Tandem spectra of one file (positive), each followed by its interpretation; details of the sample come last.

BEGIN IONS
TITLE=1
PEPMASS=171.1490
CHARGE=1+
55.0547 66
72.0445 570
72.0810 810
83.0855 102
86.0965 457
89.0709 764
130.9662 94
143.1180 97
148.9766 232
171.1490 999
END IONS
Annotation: Likely formula C9H18N2O ([M+H]+, ion C9H19N2O+). Estimated probability 0.98. Retention time: 1.8 min.
Assigned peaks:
  55.0547 C4H7+
  72.0445 C3H6NO+ loss of C6H13N
  72.0810 C4H10N+ loss of C5H9NO
  83.0855 C6H11+ loss of C3H8N2O
  86.0965 C5H12N+ loss of C4H7NO
  89.0709 C3H9N2O+ loss of C6H10
  143.1180 C7H15N2O+ loss of C2H4
  171.1490 C9H19N2O+ precursor

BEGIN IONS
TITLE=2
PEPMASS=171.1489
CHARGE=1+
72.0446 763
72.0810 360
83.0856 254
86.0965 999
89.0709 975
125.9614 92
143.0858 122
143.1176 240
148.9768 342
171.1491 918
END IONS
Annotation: Likely formula C9H18N2O ([M+H]+, ion C9H19N2O+). Estimated probability 0.98. Retention time: 2.4 min.
Assigned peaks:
  72.0446 C3H6NO+ loss of C6H13N
  72.0810 C4H10N+ loss of C5H9NO
  83.0856 C6H11+ loss of C3H8N2O
  86.0965 C5H12N+ loss of C4H7NO
  89.0709 C3H9N2O+ loss of C6H10
  143.1176 C7H15N2O+ loss of C2H4
  171.1491 C9H19N2O+ precursor

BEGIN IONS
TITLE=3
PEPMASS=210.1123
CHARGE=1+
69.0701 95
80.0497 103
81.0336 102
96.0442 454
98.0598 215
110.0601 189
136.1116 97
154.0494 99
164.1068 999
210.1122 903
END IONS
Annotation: The ion is C11H16NO3+. Estimated probability 0.98. Retention time: 3.3 min.
Assigned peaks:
  69.0701 C5H9+
  80.0497 C5H6N+
  81.0336 C5H5O+
  96.0442 C5H6NO+
  98.0598 C5H8NO+
  110.0601 C6H8NO+
  136.1116 C9H14N+ loss of C2H2O3
  154.0494 C7H8NO3+ loss of C4H8
  164.1068 C10H14NO+ loss of CH2O2
  210.1122 C11H16NO3+ precursor
Possible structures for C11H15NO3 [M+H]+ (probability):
  2-(2-formylpyrrol-1-yl)-3-methylpentanoic acid, CCC(C)C(C(=O)O)n1cccc1C=O, p=0.24
  2-(2-formylpyrrol-1-yl)-4-methylpentanoic acid, CC(C)CC(C(=O)O)n1cccc1C=O, p=0.09
  none of these, p=0.67

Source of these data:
Species: Mus musculus
Mass spectrometer: Q Exactive
Study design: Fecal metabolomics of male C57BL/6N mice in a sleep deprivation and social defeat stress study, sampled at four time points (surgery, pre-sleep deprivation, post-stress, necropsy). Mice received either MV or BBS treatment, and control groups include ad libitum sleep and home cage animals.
Sample: strain: C57BL/6N; material: stool; sleep: ad libitum; method: C18 reverse phase, positive mode, Q Exactive; treatment: MV; extract: methanol-water (1:1); time: necropsy; latitude and longitude as deposited: 42.06 N, 87.67 W
Study: ONR Primary - Stool
Repository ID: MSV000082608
